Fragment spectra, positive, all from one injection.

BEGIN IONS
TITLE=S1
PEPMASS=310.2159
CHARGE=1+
57.0340 135 C3H5O+
91.0543 53 C7H7+
99.0440 11
105.0336 406 C7H5O+
105.0700 61 C8H9+
106.0369 24
117.0699 29
129.0699 12
143.0857 12
159.1171 55 C12H15+
187.1117 35
195.1171 51 C15H15+
205.1013 11
219.1170 88
220.1207 16
223.1122 109 C16H15O+ (loss of C5H13N)
224.1157 19
247.1481 50 C19H19+ (loss of C2H9NO)
248.1518 13
265.1586 999 C19H21O+ (loss of C2H7N)
266.1620 223
310.2160 166 precursor
END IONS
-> Ion formula C21H28NO+; adduct and structure open. Likely class: Benzene and substituted derivatives. Confidence 1.00. It comes off at 3.0 min.

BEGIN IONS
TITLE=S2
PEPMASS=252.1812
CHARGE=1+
57.0704 16
69.0704 29
71.0495 38
73.0288 25
81.0699 34
83.0494 26
87.0443 52 C4H7O2+
95.0490 27
97.0649 999 C6H9O+
98.0681 73
99.0441 34
104.1071 125
115.0754 43 C6H11O2+
119.0858 16
139.0500 28
139.0755 35
166.0866 49
199.0963 33
211.0565 24
211.0944 29
217.1065 17
234.1698 24
END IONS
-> C11H26NO5+; most likely C11H22O5 as [M+NH4]+. No structure assigned. Confidence 0.93. It comes off at 0.6 min.

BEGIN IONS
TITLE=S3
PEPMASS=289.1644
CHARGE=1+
81.0701 227 C6H9+
93.0700 278 C7H9+
95.0856 185 C7H11+
97.0649 264 C6H9O+
99.0442 303 C5H7O2+
107.0856 204 C8H11+
109.0649 303 C7H9O+
121.0649 728 C8H9O+
127.0755 202 C7H11O2+
139.0755 250 C8H11O2+
147.1169 358 C11H15+
165.1276 192 C11H17O+
175.1118 301 C12H15O+
189.1275 257 C13H17O+
193.1225 337 C12H17O2+ (loss of C2H8O4)
199.1119 283 C14H15O+ (loss of H10O5)
207.1382 297 C13H19O2+ (loss of CH6O4)
209.1538 457 C13H21O2+ (loss of CH4O4)
211.1329 272 C12H19O3+ (loss of C2H6O3)
217.1227 999 C14H17O2+ (loss of H8O4)
235.1331 697 C14H19O3+ (loss of 3 H2O)
253.1435 385 C14H21O4+ (loss of 2 H2O)
END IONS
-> C14H25O6+; most likely C14H24O6 as [M+H]+. No structure assigned. Confidence 0.96. It comes off at 2.1 min.
Chance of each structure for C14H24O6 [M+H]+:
  3,10-dihydroxy-4,9-dimethyldodec-6-enedioic acid, CC(CC=CCC(C)C(O)CC(=O)O)C(O)CC(=O)O 0.30
  not listed 0.70

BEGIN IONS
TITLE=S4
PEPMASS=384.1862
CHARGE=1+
85.0285 707 C4H5O2+
95.0491 47 C6H7O+
97.0285 122 C5H5O2+
99.0441 147 C5H7O2+
103.0390 787 C4H7O3+
109.0284 98 C6H5O2+
109.0646 50 C7H9O+
127.0390 999 C6H7O3+
140.0681 105
145.0497 645 C6H9O4+
163.0603 543 C6H11O5+
167.0700 126 C9H11O3+
185.0807 153 C9H13O4+
187.1321 86 C10H19O3+
249.1119 87 C14H17O4+
257.0698 43
271.0813 79 C12H15O7+
289.0904 43
307.1008 94
337.1624 43
367.1720 49
367.2102 138
END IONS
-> C15H30NO10+; most likely C15H26O10 as [M+NH4]+. No structure assigned. Likely class: Saccharolipids. Confidence 0.97. It comes off at 1.7 min.
Chance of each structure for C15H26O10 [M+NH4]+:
  CC(C)OC1OC(COC(=O)CC(C)(O)CC(=O)O)C(O)C(O)C1O 0.22
  CC(C)OC1OC(CO)C(OC(=O)CC(C)(O)CC(=O)O)C(O)C1O 0.13
  not listed 0.65

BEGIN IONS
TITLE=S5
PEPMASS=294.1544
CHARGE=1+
81.0701 65 C6H9+
93.0700 110 C7H9+
95.0494 66 C6H7O+
95.0857 69 C7H11+
99.0440 63 C5H7O2+
109.0648 73 C7H9O+
111.0805 86 C7H11O+
121.0649 104 C8H9O+
123.0802 87 C8H11O+
125.0597 117 C7H9O2+
127.1121 69 C8H15O+
139.0754 999 C8H11O2+
140.0790 84
157.0862 60 C8H13O3+
163.1118 73 C11H15O+
167.0704 796 C9H11O3+
168.0738 82
185.0809 104 C9H13O4+
209.1174 262
241.1071 342 C12H17O5+ (loss of 2 H2O + NH3)
259.1171 473 C12H19O6+ (loss of H2O + NH3)
260.1213 74
END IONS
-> C12H24NO7+; most likely C12H20O7 as [M+NH4]+. No structure assigned. Confidence 0.96. It comes off at 1.7 min.

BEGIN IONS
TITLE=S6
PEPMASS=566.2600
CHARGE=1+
69.0339 48 C4H5O+
81.0337 51 C5H5O+
85.0286 127 C4H5O2+
95.0491 42 C6H7O+
97.0285 59 C5H5O2+
105.0336 999 C7H5O+
106.0369 58
109.0285 98 C6H5O2+
123.0441 237 C7H7O2+
127.0390 129 C6H7O3+
135.0806 28
145.0494 30
199.1116 41 C14H15O+
217.1224 37
229.1225 31
231.0656 36
247.1329 218 C15H19O3+
248.1364 27
249.0757 170 C13H13O5+
265.1432 135 C15H21O4+
267.0862 403 C13H15O6+
268.0891 51
END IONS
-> C28H40NO11+; most likely C28H36O11 as [M+NH4]+. No structure assigned. Confidence 0.98. It comes off at 2.5 min.

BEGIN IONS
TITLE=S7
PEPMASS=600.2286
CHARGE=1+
89.0596 28
95.0494 27
97.0285 999 C5H5O2+
98.0319 41
105.0336 274 C7H5O+
106.0366 26
107.0492 149 C7H7O+
121.0285 183 C7H5O2+
125.0962 27
133.0647 28
139.0390 40
148.0039 82
153.0549 72 C8H9O3+
167.0702 22
184.0735 192 C9H12O4+•
185.0807 303 C9H13O4+
187.1117 26
195.0650 69 C10H11O4+
237.0764 30
248.0670 33
263.0911 162 C14H15O5+
264.0948 24
END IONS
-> C27H38NO14+; most likely C27H34O14 as [M+NH4]+. No structure assigned. Confidence 0.97. It comes off at 2.6 min.

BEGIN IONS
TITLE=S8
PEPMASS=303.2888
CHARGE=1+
57.0704 630 C4H9+
58.0656 102
59.0496 23
69.0703 32
71.0131 96
71.0859 500 C5H11+
80.0495 74
81.0699 28
83.0856 28
85.1014 294 C6H13+
86.1046 22
89.0234 639
89.0598 999
90.0632 67
91.0542 291
99.1170 24
103.0752 29
107.0704 845 C4H11O3+
108.0737 25
113.0597 208
145.0861 183
212.2376 157
END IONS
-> C18H39O3+; most likely C18H38O3 as [M+H]+. No structure assigned. Confidence 0.95. It comes off at 5.2 min.
Chance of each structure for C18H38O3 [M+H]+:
  2-(2-tetradecoxyethoxy)ethanol, CCCCCCCCCCCCCCOCCOCCO 0.37
  not listed 0.63

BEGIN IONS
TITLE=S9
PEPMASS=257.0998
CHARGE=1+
85.0287 69 C4H5O2+
87.0442 48 C4H7O2+
89.0598 230 C4H9O2+
99.0441 142 C5H7O2+
124.0757 39
125.0596 38 C7H9O2+
126.0550 135
133.0862 109 C6H13O3+
140.0682 101
153.0546 134 C8H9O3+
167.0705 66 C9H11O3+ (loss of CH7NaO3)
169.0497 121 C8H9O4+ (loss of C2H9NaO2)
170.0566 43 C8H10O4+•
171.9817 46
173.0120 43
177.0336 53
197.0801 37 C10H13O4+ (loss of H5NaO2)
199.0963 54 C10H15O4+ (loss of H3NaO2)
216.9796 52
239.0895 57 C10H16NaO5+ (loss of H2O)
239.1497 96
257.0996 999 precursor
END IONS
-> Ion formula C10H18NaO6+; adduct and structure open. Another ion of the same compound would help confirm this. Confidence 0.91. It comes off at 0.5 min.

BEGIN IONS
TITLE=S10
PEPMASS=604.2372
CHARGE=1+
69.0339 28
81.0336 47 C5H5O+
85.0650 46 C5H9O+
97.0286 74 C5H5O2+
105.0336 465 C7H5O+
106.0372 29
109.0284 77 C6H5O2+
123.0441 183 C7H7O2+
127.0391 83 C6H7O3+
137.0598 999 C8H9O2+
138.0632 72
139.0390 34
151.0390 27
181.0494 57 C9H9O4+
237.0753 37
249.0758 275 C13H13O5+
250.0789 47
267.0862 89 C13H15O6+
285.1108 34
307.1510 77
321.1653 26
351.1784 25
END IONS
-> C30H38NO12+; most likely C30H34O12 as [M+NH4]+. No structure assigned. Confidence 0.97. It comes off at 2.4 min.

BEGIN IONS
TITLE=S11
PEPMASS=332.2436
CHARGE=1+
57.0704 177 C4H9+
67.0546 217 C5H7+
69.0703 210 C5H9+
71.0859 250 C5H11+
81.0701 367 C6H9+
83.0857 187 C6H11+
93.0700 259 C7H9+
95.0856 481 C7H11+
99.0805 175 C6H11O+
107.0855 236 C8H11+
109.1012 410 C8H13+
121.1012 235
125.0961 239 C8H13O+
133.1012 387 C10H13+
135.1168 164 C10H15+
149.0598 999 C9H9O2+
151.1118 319 C10H15O+
251.2005 347 C16H27O2+ (loss of CH7NO3)
279.1951 209 C17H27O3+ (loss of 2 H2O + NH3)
279.2310 219
297.2064 281 C17H29O4+ (loss of H2O + NH3)
315.2172 303 C17H31O5+ (loss of NH3)
END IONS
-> Best ion formula, uncertain: C17H34NO5+. Confidence 0.77. It comes off at 3.5 min.

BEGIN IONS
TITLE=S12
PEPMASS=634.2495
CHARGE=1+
81.0337 52 C5H5O+
85.0286 41 C4H5O2+
97.0285 77 C5H5O2+
105.0336 581 C7H5O+
106.0370 36
109.0285 85 C6H5O2+
123.0441 96 C7H7O2+
127.0391 111 C6H7O3+
137.0598 925 C8H9O2+
138.0632 72
163.0754 35
167.0704 999 C9H11O3+
168.0738 84
249.0758 311 C13H13O5+
250.0788 40
267.0861 177 C13H15O6+
283.0967 33
303.1222 155 C17H19O5+
304.1266 32
307.1512 73
315.1222 79 C18H19O5+
351.1782 91
END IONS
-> C31H40NO13+; most likely C31H36O13 as [M+NH4]+. No structure assigned. Confidence 0.99. It comes off at 2.4 min.

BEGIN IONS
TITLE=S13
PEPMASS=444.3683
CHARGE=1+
55.0548 45 C4H7+
57.0704 273 C4H9+
67.0546 80 C5H7+
69.0703 472 C5H9+
71.0859 268 C5H11+
81.0701 224 C6H9+
83.0857 136 C6H11+
85.1013 179 C6H13+
95.0856 255 C7H11+
97.0649 801 C6H9O+
97.1012 159 C7H13+
98.0681 44
109.1013 175 C8H13+
111.1170 71 C8H15+
115.0754 88 C6H11O2+
123.1168 87 C9H15+
125.0598 999 C7H9O2+
126.0630 71
143.0704 739 C7H11O3+
144.0738 44
267.2679 70 C18H35O+
427.3443 51 C25H47O5+ (loss of NH3)
END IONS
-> C25H50NO5+; most likely C25H46O5 as [M+NH4]+. No structure assigned. Likely class: Fatty Acyls. Confidence 0.96. It comes off at 5.6 min.

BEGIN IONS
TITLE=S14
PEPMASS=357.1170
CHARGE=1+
69.0339 26
73.0287 26
81.0337 30
83.0493 31
85.0286 54 C4H5O2+
95.0492 38
97.0286 153 C5H5O2+
99.0441 39
101.0233 24
103.0391 29
105.0336 999 C7H5O+
106.0369 71
109.0286 29
111.0441 79 C6H7O2+
115.0391 24
123.0440 33
125.0597 17
127.0391 71 C6H7O3+
139.0392 69 C7H7O3+
153.0550 49 C8H9O3+
181.0495 23
199.0603 35
END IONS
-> C16H21O9+; most likely C16H20O9 as [M+H]+. No structure assigned. Likely class: Benzene and substituted derivatives. Confidence 0.96. It comes off at 1.5 min.

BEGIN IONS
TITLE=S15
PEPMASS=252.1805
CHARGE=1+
55.0548 164 C4H7+
67.0546 83 C5H7+
69.0339 79 C4H5O+
79.0545 137 C6H7+
81.0701 112 C6H9+
83.0857 181 C6H11+
85.0649 95 C5H9O+
95.0492 95 C6H7O+
97.1013 627 C7H13+
99.0442 128 C5H7O2+
107.0856 295 C8H11+
109.0649 139 C7H9O+
123.0805 99 C8H11O+
125.0962 994 C8H13O+
126.0995 88
143.1068 497 C8H15O2+
175.1120 89
211.0757 118
217.1435 999 C11H21O4+ (loss of H2O + NH3)
218.1472 143
233.1173 97
235.1327 104
END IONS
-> C11H26NO5+; most likely C11H22O5 as [M+NH4]+. No structure assigned. Confidence 0.99. It comes off at 2.0 min.

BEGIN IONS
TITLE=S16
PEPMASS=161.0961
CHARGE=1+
55.0547 5 C4H7+
67.0547 7 C5H7+ (loss of C6H6O)
69.0703 11 C5H9+ (loss of C6H4O)
83.0858 6
91.0543 23 C7H7+ (loss of C4H6O)
105.0700 68 C8H9+ (loss of C3H4O)
106.0732 5
107.0492 56 C7H7O+ (loss of C4H6)
119.0493 15 C8H7O+ (loss of C3H6)
119.0857 18 C9H11+ (loss of C2H2O)
121.0650 12 C8H9O+ (loss of C3H4)
128.0620 7
132.0573 24 C9H8O+•
133.0650 116 C9H9O+ (loss of C2H4)
133.1012 58 C10H13+ (loss of CO)
134.0683 13
134.1048 7
143.0859 15 C11H11+ (loss of H2O)
146.0727 54 C10H10O+•
147.0764 6
159.0807 14
161.0963 999 precursor
END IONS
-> Ion formula C11H13O+; adduct and structure open. Confidence 1.00. It comes off at 2.3 min.

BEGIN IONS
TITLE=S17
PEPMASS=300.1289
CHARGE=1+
57.0340 429 C3H5O+
69.0338 82 C4H5O+
75.0444 336 C3H7O2+
85.0286 404 C4H5O2+
87.0442 112 C4H7O2+
89.0599 444 C4H9O2+
93.0548 659 C3H9O3+
97.0285 279 C5H5O2+
99.0443 75 C5H7O2+
103.0391 999 C4H7O3+
104.1072 89
115.0373 82
118.0863 185
131.0342 90 C5H7O4+
133.0860 242 C6H13O3+
139.0503 214
168.0768 99
173.0443 190 C7H9O5+
177.1122 65 C8H17O4+
219.0867 305 C9H15O6+ (loss of CH7NO3)
265.0917 83 C10H17O8+ (loss of H2O + NH3)
283.1746 188
END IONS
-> C10H22NO9+; most likely C10H18O9 as [M+NH4]+. No structure assigned. Confidence 0.94. It comes off at 0.4 min.

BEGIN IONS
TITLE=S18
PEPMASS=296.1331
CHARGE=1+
60.0449 59 C2H6NO+
73.0287 27
84.0446 260 C4H6NO+
85.0286 42 C4H5O2+
96.0445 46 C5H6NO+
97.0285 56 C5H5O2+
98.0601 55 C5H8NO+
109.0286 23
126.0550 999 C6H8NO2+
127.0390 45 C6H7O3+
127.0585 71
138.0550 763 C7H8NO2+
139.0585 66
144.0656 267 C6H10NO3+
168.0657 232 C8H10NO3+
175.0451 58
177.0324 41
186.0762 262 C8H12NO4+
187.0794 24
204.0868 593 C8H14NO5+ (loss of C3H8O3)
205.0902 58
206.0441 30
END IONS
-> C11H22NO8+; most likely C11H21NO8 as [M+H]+. No structure assigned. Likely class: Organooxygen compounds. Confidence 0.98. It comes off at 0.3 min.

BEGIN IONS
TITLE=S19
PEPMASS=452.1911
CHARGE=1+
85.0286 81 C4H5O2+
97.0285 28
99.0441 10
127.0390 25
145.0497 28
213.0911 342 C14H13O2+
214.0946 46
227.1073 11
237.0912 15
255.1015 999 C16H15O3+
256.1049 180
273.1121 21
279.1009 11
321.1122 13
END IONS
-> Ion C22H30NO9+; neutral C22H26O9, RDBE 10; structure open. It comes off at 2.4 min.

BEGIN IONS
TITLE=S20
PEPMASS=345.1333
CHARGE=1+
95.0493 21
99.0442 22
125.0598 28
125.0961 22
211.0755 999 C14H11O2+
212.0789 154
223.0757 37
225.0913 300 C15H13O2+
226.0947 57
245.0961 53 C18H13O+
249.0907 54 C17H13O2+ (loss of C2H8O4)
253.0861 38
263.1065 133 C18H15O2+ (loss of CH6O4)
264.1097 29
267.1011 29
273.0907 67 C19H13O2+ (loss of H8O4)
283.1535 21
291.1010 115 C19H15O3+ (loss of 3 H2O)
292.1046 27
293.1742 23
309.1112 112 C19H17O4+ (loss of 2 H2O)
310.1152 28
END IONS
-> C19H21O6+; most likely C19H20O6 as [M+H]+. No structure assigned. Confidence 0.97. It comes off at 2.1 min.
Chance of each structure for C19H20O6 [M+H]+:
  carpinontriol B, O=C1CCc2ccc(O)c(c2)-c2cc(ccc2O)CC(O)C(O)C1O 0.13
  Carpinontriol A, O=C1CC(O)C(O)Cc2ccc(O)c(c2)-c2cc(ccc2O)CC1O 0.11
  O=C1CC(O)Cc2ccc(O)c(c2)-c2cc(ccc2O)CC(O)C1O 0.04
  not listed 0.72

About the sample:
Sample origin: Homo sapiens
Instrument: Q Exactive
Extract: ethanol-water (9:1)
Method: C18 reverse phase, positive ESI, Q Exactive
Material: feces
Time: day 1
Accession: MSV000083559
